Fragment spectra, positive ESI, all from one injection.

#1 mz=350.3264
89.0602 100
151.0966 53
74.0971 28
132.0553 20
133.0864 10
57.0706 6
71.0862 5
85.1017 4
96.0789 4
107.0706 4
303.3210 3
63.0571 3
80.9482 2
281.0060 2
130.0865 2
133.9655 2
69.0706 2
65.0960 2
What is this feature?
The ion is C19H44NO4+. Estimated probability 0.93. Observed at 10.7 min.
Annotated peaks: 57.0706 C4H9+; 71.0862 C5H11+; 85.1017 C6H13+; 151.0966 C6H15O4+

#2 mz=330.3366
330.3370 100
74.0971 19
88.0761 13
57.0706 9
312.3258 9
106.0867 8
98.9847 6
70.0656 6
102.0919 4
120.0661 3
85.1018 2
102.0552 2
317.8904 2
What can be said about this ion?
The ion is C20H44NO2+. Estimated probability 1.00. Observed at 9.3 min.
Annotated peaks: 57.0706 C4H9+; 85.1018 C6H13+; 330.3370 precursor

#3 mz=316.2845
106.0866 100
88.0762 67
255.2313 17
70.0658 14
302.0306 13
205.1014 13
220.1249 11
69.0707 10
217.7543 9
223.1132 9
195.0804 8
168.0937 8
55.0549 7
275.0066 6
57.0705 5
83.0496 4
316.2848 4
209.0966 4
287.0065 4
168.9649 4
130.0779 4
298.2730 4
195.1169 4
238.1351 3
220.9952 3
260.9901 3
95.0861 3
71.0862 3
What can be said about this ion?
C18H38NO3+; most likely C18H37NO3 as [M+H]+. No structure assigned. Likely class: Fatty Acyls. Estimated probability 0.99. Observed at 10.0 min.
Annotated peaks: 55.0549 C4H7+; 57.0705 C4H9+; 69.0707 C5H9+; 70.0658 C4H8N+; 83.0496 C5H7O+; 88.0762 C4H10NO+; 106.0866 C4H12NO2+; 316.2848 precursor

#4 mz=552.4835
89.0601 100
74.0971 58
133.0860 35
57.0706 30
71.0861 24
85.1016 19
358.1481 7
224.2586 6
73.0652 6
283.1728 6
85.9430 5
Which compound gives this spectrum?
The ion is C30H66NO7+. Likely class: Organooxygen compounds. Estimated probability 0.95. Observed at 11.9 min.
Annotated peaks: 57.0706 C4H9+; 71.0861 C5H11+; 73.0652 C4H9O+; 85.1016 C6H13+

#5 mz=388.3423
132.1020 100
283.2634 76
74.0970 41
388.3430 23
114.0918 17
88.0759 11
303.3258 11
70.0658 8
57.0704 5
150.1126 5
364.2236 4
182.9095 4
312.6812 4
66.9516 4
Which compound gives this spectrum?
The ion is C22H46NO4+. Likely class: Fatty Acyls. Estimated probability 1.00. Observed at 9.4 min.
Annotated peaks: 57.0704 C4H9+; 70.0658 C4H8N+; 74.0970 C4H12N+; 88.0759 C4H10NO+; 114.0918 C6H12NO+; 132.1020 C6H14NO2+; 150.1126 C6H16NO3+; 283.2634 C18H35O2+; 388.3430 precursor

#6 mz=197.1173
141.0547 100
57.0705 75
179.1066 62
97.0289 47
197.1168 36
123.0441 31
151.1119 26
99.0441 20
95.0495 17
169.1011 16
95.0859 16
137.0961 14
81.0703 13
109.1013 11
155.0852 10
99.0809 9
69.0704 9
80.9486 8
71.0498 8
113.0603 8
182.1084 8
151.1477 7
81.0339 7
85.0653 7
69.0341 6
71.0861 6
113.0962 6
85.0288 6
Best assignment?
The ion is C11H17O3+. Estimated probability 1.00. Observed at 9.5 min.
Annotated peaks: 57.0705 C4H9+; 69.0341 C4H5O+; 69.0704 C5H9+; 71.0498 C4H7O+; 71.0861 C5H11+; 81.0339 C5H5O+; 81.0703 C6H9+; 85.0288 C4H5O2+; 85.0653 C5H9O+; 95.0495 C6H7O+; 95.0859 C7H11+; 97.0289 C5H5O2+; 99.0441 C5H7O2+ (loss of C6H10O); 99.0809 C6H11O+ (loss of C5H6O2); 109.1013 C8H13+ (loss of C3H4O3); 113.0603 C6H9O2+ (loss of C5H8O); 113.0962 C7H13O+ (loss of C4H4O2); 123.0441 C7H7O2+ (loss of C4H10O); 137.0961 C9H13O+ (loss of C2H4O2); 141.0547 C7H9O3+ (loss of C4H8); 151.1119 C10H15O+ (loss of CH2O2); 179.1066 C11H15O2+ (loss of H2O); 197.1168 precursor

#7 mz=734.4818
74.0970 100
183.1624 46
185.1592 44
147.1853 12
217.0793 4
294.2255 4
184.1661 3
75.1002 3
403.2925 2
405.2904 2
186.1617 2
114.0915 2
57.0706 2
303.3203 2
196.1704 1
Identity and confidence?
No annotation. Observed at 10.9 min.

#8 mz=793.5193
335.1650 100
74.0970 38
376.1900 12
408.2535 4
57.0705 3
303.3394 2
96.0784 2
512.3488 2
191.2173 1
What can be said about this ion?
Unassigned. Observed at 11.7 min.

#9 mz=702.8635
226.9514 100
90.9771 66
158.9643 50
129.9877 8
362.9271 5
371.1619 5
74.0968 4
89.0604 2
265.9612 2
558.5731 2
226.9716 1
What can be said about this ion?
Unknown. Observed at 13.7 min.

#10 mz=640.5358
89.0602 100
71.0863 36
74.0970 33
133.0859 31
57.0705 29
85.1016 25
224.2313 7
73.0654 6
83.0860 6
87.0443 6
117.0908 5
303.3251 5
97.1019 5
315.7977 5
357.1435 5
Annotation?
The ion is C34H74NO9+. Estimated probability 0.98. Observed at 11.9 min.
Annotated peaks: 57.0705 C4H9+; 71.0863 C5H11+; 73.0654 C4H9O+; 83.0860 C6H11+; 85.1016 C6H13+; 87.0443 C4H7O2+; 97.1019 C7H13+; 117.0908 C6H13O2+

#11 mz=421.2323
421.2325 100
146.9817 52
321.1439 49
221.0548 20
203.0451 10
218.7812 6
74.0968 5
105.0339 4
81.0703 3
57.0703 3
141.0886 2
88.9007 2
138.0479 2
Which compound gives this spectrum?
C18H39NaO7P+; most likely C18H39O7P as [M+Na]+. No structure assigned. Estimated probability 0.99. Observed at 10.1 min.
Annotated peaks: 57.0703 C4H9+; 81.0703 C6H9+; 105.0339 C7H5O+; 141.0886 C6H14NaO2+; 146.9817 C2H5NaO4P+; 203.0451 C6H13NaO4P+; 221.0548 C6H15NaO5P+; 321.1439 C12H27NaO6P+; 421.2325 precursor
Possible structures for C18H39O7P [M+Na]+ (probability): Tri(butoxyethyl)phosphate, CCCCOCCOP(=O)(OCCOCCCC)OCCOCCCC, p=17%; not listed, p=83%

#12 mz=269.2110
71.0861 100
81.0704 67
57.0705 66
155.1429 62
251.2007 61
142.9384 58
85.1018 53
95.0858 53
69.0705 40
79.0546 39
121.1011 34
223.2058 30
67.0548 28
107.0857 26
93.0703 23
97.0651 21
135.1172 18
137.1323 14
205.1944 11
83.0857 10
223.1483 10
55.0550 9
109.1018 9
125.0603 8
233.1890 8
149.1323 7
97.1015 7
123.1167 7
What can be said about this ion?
Level 3: related to the [M+H-H2O]+ ion of 8-hydroxy-8-(3-octyloxiran-2-yl)octanoic acid, CCCCCCCCC1OC1C(O)CCCCCCC(=O)O, with -C2H4 (-28.0313 Da). (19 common, 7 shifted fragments) That gives C16H29O3+. The link is tentative. Observed at 10.1 min.
Annotated peaks: 55.0550 C4H7+; 57.0705 C4H9+; 67.0548 C5H7+; 69.0705 C5H9+; 71.0861 C5H11+; 79.0546 C6H7+; 81.0704 C6H9+; 83.0857 C6H11+; 85.1018 C6H13+; 93.0703 C7H9+; 95.0858 C7H11+; 97.0651 C6H9O+; 97.1015 C7H13+; 107.0857 C8H11+; 109.1018 C8H13+; 121.1011 C9H13+; 123.1167 C9H15+; 135.1172 C10H15+; 137.1323 C10H17+; 149.1323 C11H17+; 155.1429 C10H19O+; 223.2058 C15H27O+ (loss of CH2O2); 251.2007 C16H27O2+ (loss of H2O)

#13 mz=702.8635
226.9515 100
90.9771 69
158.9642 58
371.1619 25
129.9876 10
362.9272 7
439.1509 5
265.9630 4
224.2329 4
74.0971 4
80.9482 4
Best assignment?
No confident match or formula. Observed at 12.9 min.

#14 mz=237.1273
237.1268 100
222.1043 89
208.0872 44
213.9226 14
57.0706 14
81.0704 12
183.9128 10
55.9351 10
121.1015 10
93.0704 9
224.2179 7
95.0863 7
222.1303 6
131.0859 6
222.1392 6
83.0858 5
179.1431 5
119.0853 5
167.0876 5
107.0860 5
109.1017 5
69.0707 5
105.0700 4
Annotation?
The ion is C17H17O+. Estimated probability 0.97. Observed at 9.3 min.
Annotated peaks: 57.0706 C4H9+; 69.0707 C5H9+; 81.0704 C6H9+; 83.0858 C6H11+; 93.0704 C7H9+; 95.0863 C7H11+; 105.0700 C8H9+; 107.0860 C8H11+; 119.0853 C9H11+; 121.1015 C9H13+; 131.0859 C10H11+; 222.1043 C16H14O+•; 237.1268 precursor

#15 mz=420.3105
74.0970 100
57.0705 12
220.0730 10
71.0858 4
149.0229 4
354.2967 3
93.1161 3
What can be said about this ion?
The ion is C25H42NO4+. Estimated probability 0.98. Observed at 9.7 min.
Annotated peaks: 57.0705 C4H9+; 74.0970 C4H12N+; 220.0730 C12H12O4+•

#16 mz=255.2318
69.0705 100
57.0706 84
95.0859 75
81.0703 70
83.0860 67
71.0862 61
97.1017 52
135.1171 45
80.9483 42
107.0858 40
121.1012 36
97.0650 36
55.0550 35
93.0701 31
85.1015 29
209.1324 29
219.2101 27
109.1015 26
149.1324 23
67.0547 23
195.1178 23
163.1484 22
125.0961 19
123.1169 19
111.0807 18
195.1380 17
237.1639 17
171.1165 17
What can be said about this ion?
The ion is C16H31O2+. Likely class: Fatty Acyls. Estimated probability 1.00. Observed at 9.8 min.
Annotated peaks: 55.0550 C4H7+; 57.0706 C4H9+; 67.0547 C5H7+; 69.0705 C5H9+; 71.0862 C5H11+; 81.0703 C6H9+; 83.0860 C6H11+; 85.1015 C6H13+; 93.0701 C7H9+; 95.0859 C7H11+; 97.0650 C6H9O+; 97.1017 C7H13+; 107.0858 C8H11+; 109.1015 C8H13+; 111.0807 C7H11O+; 121.1012 C9H13+; 123.1169 C9H15+; 125.0961 C8H13O+; 135.1171 C10H15+

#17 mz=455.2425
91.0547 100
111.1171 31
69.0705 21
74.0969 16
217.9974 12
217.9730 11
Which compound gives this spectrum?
The ion is C27H35O6+. Estimated probability 0.93. Observed at 10.7 min.
Annotated peaks: 69.0705 C5H9+; 91.0547 C7H7+; 111.1171 C8H15+

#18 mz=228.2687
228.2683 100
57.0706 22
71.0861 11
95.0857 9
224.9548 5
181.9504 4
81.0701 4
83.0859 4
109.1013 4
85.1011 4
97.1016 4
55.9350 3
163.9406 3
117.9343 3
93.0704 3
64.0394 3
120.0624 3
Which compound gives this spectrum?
The ion is C15H34N+. Estimated probability 1.00. Observed at 9.3 min.
Annotated peaks: 57.0706 C4H9+; 71.0861 C5H11+; 83.0859 C6H11+; 85.1011 C6H13+; 97.1016 C7H13+; 228.2683 precursor

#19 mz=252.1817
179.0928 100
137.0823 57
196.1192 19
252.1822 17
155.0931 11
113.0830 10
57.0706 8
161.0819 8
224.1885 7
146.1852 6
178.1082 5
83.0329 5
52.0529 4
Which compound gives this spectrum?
C12H22N5O+; most likely C12H21N5O as [M+H]+. No structure assigned. Estimated probability 0.95. Observed at 14.7 min.
Annotated peaks: 57.0706 C4H9+; 113.0830 C4H9N4+; 137.0823 C6H9N4+; 155.0931 C6H11N4O+ (loss of C6H11N); 179.0928 C8H11N4O+ (loss of C4H11N); 196.1192 C8H14N5O+ (loss of C4H8); 224.1885 C11H22N5+ (loss of CO); 252.1822 precursor

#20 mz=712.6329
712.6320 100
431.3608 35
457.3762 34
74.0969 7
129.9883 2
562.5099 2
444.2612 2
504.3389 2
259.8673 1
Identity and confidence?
Not annotated. Observed at 12.0 min.

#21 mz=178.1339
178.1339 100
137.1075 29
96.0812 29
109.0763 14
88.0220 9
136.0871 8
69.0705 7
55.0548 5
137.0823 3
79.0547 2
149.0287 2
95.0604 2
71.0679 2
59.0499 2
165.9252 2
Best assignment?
The ion is C10H16N3+. Estimated probability 0.99. Observed at 15.6 min.
Annotated peaks: 55.0548 C4H7+; 69.0705 C5H9+; 79.0547 C6H7+ (loss of C4H9N3); 95.0604 C5H7N2+ (loss of C5H9N); 96.0812 C6H10N+ (loss of C4H6N2); 109.0763 C6H9N2+ (loss of C4H7N); 136.0871 C7H10N3+ (loss of C3H6); 137.1075 C8H13N2+ (loss of C2H3N); 178.1339 precursor

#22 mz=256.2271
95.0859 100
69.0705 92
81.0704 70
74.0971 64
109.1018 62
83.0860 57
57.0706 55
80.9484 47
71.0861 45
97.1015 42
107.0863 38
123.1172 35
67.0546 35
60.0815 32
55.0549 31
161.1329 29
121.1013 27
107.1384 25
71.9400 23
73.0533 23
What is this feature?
The ion is C15H30NO2+. Estimated probability 1.00. Observed at 9.8 min.
Annotated peaks: 55.0549 C4H7+; 57.0706 C4H9+; 67.0546 C5H7+; 69.0705 C5H9+; 71.0861 C5H11+; 81.0704 C6H9+; 83.0860 C6H11+; 95.0859 C7H11+; 97.1015 C7H13+; 107.0863 C8H11+; 109.1018 C8H13+; 121.1013 C9H13+; 123.1172 C9H15+; 161.1329 C12H17+ (loss of C3H13NO2)

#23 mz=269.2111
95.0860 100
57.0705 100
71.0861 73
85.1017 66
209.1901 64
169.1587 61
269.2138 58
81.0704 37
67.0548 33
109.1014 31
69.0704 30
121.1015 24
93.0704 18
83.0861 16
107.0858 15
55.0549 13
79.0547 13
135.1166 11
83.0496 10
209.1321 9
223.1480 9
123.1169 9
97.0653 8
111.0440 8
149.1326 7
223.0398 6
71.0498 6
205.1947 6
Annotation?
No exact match. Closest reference: MG 12:0 ([M+H-H2O]+ 257.2111), shifted by +12.0000 (+C). (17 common, 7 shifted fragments) That gives C16H29O3+. The scaffold is a hypothesis. Observed at 9.7 min.
Annotated peaks: 55.0549 C4H7+; 57.0705 C4H9+; 67.0548 C5H7+; 69.0704 C5H9+; 71.0498 C4H7O+; 71.0861 C5H11+; 79.0547 C6H7+; 81.0704 C6H9+; 83.0496 C5H7O+; 83.0861 C6H11+; 85.1017 C6H13+; 93.0704 C7H9+; 95.0860 C7H11+; 97.0653 C6H9O+; 107.0858 C8H11+; 109.1014 C8H13+; 121.1015 C9H13+; 123.1169 C9H15+; 135.1166 C10H15+; 269.2138 precursor

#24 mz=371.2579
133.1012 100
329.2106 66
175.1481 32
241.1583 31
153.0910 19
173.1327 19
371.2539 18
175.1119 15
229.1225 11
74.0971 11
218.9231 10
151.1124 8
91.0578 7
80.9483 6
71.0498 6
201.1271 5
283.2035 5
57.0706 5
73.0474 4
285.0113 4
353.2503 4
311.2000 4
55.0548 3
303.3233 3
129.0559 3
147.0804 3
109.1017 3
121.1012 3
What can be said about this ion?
The ion is C24H35O3+. Estimated probability 0.95. Observed at 10.5 min.
Annotated peaks: 57.0706 C4H9+; 71.0498 C4H7O+; 133.1012 C10H13+; 151.1124 C10H15O+; 153.0910 C9H13O2+; 173.1327 C13H17+; 175.1119 C12H15O+; 175.1481 C13H19+; 201.1271 C14H17O+; 229.1225 C15H17O2+

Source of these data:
Source given for the study: environmental samples
MS platform: Q Exactive HF
Preparation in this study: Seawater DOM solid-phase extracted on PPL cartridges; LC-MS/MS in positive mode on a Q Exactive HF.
Extract: PPL solid-phase extraction
Material: seawater dissolved organic matter
Setting: ocean cast 43
Method: LC-MS/MS positive mode, Q Exactive HF
Study: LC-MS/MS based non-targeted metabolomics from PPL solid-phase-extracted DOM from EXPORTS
